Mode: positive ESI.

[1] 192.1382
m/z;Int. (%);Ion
192.1381;100;precursor
133.0647;50;C9H9O+ (C3H9N lost)
58.0653;14;C3H8N+
105.0701;10;C8H9+ (C4H9NO lost)
128.0193;2;
Best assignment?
Composition C12H18NO+; not identified further. Retention time: 5.7 min.
Chance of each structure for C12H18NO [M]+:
(4-acetylphenyl)methyl-trimethylazanium, CC(=O)c1ccc(C[N+](C)(C)C)cc1 (0.30)
not listed (0.70)

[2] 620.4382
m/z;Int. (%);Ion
89.0599;100;C4H9O2+
133.0859;67;C6H13O3+
57.0701;47;C4H9+
277.2164;35;C18H29O2+
603.4103;26;C32H59O10+ (NH3 lost)
233.1902;24;C16H25O+
177.1121;24;C8H17O4+
121.0650;22;C8H9O+
620.4394;20;precursor
87.0442;17;C4H7O2+
165.0910;16;C10H13O2+
147.0805;11;C10H11O+
130.1591;10;
321.2423;9;C20H33O3+
491.2845;9;C24H43O10+
131.0705;8;C6H11O3+
74.0964;7;
149.0961;6;C10H13O+
209.1177;5;C12H17O3+
97.0651;5;C6H9O+
123.0804;5;C8H11O+
191.1069;4;C12H15O2+
Which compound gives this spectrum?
Composition C32H62NO10+; not identified further. Retention time: 5.7 min.

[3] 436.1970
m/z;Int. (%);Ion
74.0965;100;
130.1591;50;
119.0493;49;C8H7O+
99.0442;23;C5H7O2+
97.0652;18;C6H9O+
113.0597;14;C6H9O2+
123.0804;13;C8H11O+
101.0601;11;C5H9O2+
109.0652;8;C7H9O+
111.0806;8;C7H11O+
111.0442;7;C6H7O2+
115.0755;7;C6H11O2+
83.0491;6;C5H7O+
95.0857;6;C7H11+
265.1074;6;C14H17O5+
157.0863;5;C8H13O3+
169.0859;5;C9H13O3+
121.1015;5;C9H13+
125.0597;5;C7H9O2+
125.0963;5;C8H13O+
119.0860;5;C9H11+
127.0752;5;C7H11O2+
Best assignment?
Composition C22H30NO8+; not identified further. Retention time: 5.7 min.

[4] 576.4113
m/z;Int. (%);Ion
89.0599;100;C4H9O2+
133.0859;70;C6H13O3+
57.0701;56;C4H9+
277.2164;36;C18H29O2+
559.3846;33;C30H55O9+ (NH3 lost)
233.1902;27;C16H25O+
121.0649;25;C8H9O+
177.1121;25;C8H17O4+
165.0910;21;C10H13O2+
447.2584;18;C22H39O9+
576.4108;16;precursor
87.0442;14;C4H7O2+
147.0806;12;C10H11O+
74.0964;10;
130.1589;9;
321.2427;9;
97.0651;8;C6H9O+
209.1176;6;C12H17O3+
123.0805;6;C8H11O+
131.0703;5;C6H11O3+
221.1377;5;C10H21O5+
149.0958;5;C10H13O+
What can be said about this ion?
Composition C30H58NO9+; not identified further. Retention time: 5.7 min.

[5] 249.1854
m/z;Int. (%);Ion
249.1850;100;precursor
231.1745;52;C16H23O+ (H2O lost)
213.1637;16;C16H21+ (2 H2O lost)
163.1117;15;C11H15O+ (C5H10O lost)
219.1745;12;C15H23O+ (CH2O lost)
119.0856;10;C9H11+
157.1012;9;
177.1272;9;C12H17O+ (C4H8O lost)
189.1273;8;C13H17O+ (C3H8O lost)
175.1116;8;C12H15O+ (C4H10O lost)
203.1432;7;C14H19O+ (C2H6O lost)
203.1795;7;C15H23+ (CH2O2 lost)
171.1167;7;C13H15+ (C3H10O2 lost)
161.0961;6;C11H13O+ (C5H12O lost)
187.1480;6;C14H19+ (C2H6O2 lost)
133.1011;5;C10H13+
147.1169;5;C11H15+
185.1324;5;C14H17+ (C2H8O2 lost)
121.1012;5;C9H13+
107.0858;4;C8H11+
69.0699;4;C5H9+
145.1012;4;C11H13+
Which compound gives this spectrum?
Likely formula C16H24O2 ([M+H]+, ion C16H25O2+). Retention time: 5.8 min.
Chance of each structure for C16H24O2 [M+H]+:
CC1=C2CC3CC(CO)C(C)C2(CC1=O)C3(C)C (0.15)
C=C1C(=O)C=C2C(C)(C)CCCC2(C)C1CCO (0.06)
cyclofarnesine U, CC(=CCO)C1C=C2C(=CCC(O)C2(C)C)CC1 (0.03)
not listed (0.76)

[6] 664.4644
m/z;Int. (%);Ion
89.0599;100;C4H9O2+
133.0859;59;C6H13O3+
57.0701;50;C4H9+
277.2163;34;C18H29O2+
233.1902;25;
647.4379;22;C34H63O11+ (NH3 lost)
177.1122;20;C8H17O4+
87.0442;20;C4H7O2+
664.4658;18;precursor
121.0649;16;C8H9O+
165.0912;12;C10H13O2+
147.0803;10;C10H11O+
131.0704;7;C6H11O3+
321.2425;7;C20H33O3+
535.3119;5;
221.1382;5;C10H21O5+
123.0806;4;C8H11O+
149.0959;4;C10H13O+
175.0966;4;C8H15O4+
209.1173;4;C12H17O3+
97.0652;4;
191.1066;4;C12H15O2+
Annotation?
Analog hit: Nonoxynol-9 | CCCCCCCCCc1ccc(OCCOCCOCCOCCOCCOCCOCCOCCOCCO)cc1 | [M+NH4]+ | delta +30.0106 | +CH2O. Formula C34H62O11, [M+NH4]+. The formula is firmer than the structure. Retention time: 5.8 min.

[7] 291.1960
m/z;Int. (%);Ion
291.1951;100;precursor
151.0754;74;C9H11O2+
135.0804;68;C9H11O+
207.1379;63;C13H19O2+ (C5H8O lost)
273.1850;51;C18H25O2+ (H2O lost)
111.0807;48;C7H11O+
189.1274;37;C13H17O+
95.0858;32;C7H11+
107.0858;31;C8H11+
93.0701;27;C7H9+
109.0651;26;C7H9O+
109.1014;25;C8H13+
123.0806;23;C8H11O+
233.1539;21;C15H21O2+ (C3H6O lost)
81.0700;21;C6H9+
171.1167;20;C13H15+
215.1434;19;C15H19O+ (C3H8O2 lost)
137.0961;19;C9H13O+
145.1013;19;C11H13+
121.1012;19;C9H13+
119.0856;19;C9H11+
255.1744;18;C18H23O+ (2 H2O lost)
What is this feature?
Composition C18H27O3+; not identified further. Retention time: 5.8 min.

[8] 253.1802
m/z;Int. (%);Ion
253.1800;100;precursor
165.1274;46;C11H17O+ (C4H8O2 lost)
235.1695;41;C15H23O2+ (H2O lost)
89.0599;24;
71.0492;15;C4H7O+
179.1066;13;C11H15O2+ (C4H10O lost)
195.1015;9;C11H15O3+ (C4H10 lost)
109.1014;7;C8H13+
183.1015;6;C10H15O3+ (C5H10 lost)
113.0599;6;C6H9O2+
217.1588;6;C15H21O+ (2 H2O lost)
95.0858;5;C7H11+
107.0858;5;C8H11+
95.0494;5;C6H7O+
69.0699;5;C5H9+
135.1168;4;C10H15+
147.1172;4;C11H15+
121.1014;4;C9H13+
109.0651;4;C7H9O+
123.0805;3;C8H11O+
133.1013;3;C10H13+
123.1169;3;C9H15+
What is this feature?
Likely formula C15H24O3 ([M+H]+, ion C15H25O3+). Retention time: 5.8 min.

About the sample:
Source given for the study: Cyanobacteria
MS platform: Q Exactive
Study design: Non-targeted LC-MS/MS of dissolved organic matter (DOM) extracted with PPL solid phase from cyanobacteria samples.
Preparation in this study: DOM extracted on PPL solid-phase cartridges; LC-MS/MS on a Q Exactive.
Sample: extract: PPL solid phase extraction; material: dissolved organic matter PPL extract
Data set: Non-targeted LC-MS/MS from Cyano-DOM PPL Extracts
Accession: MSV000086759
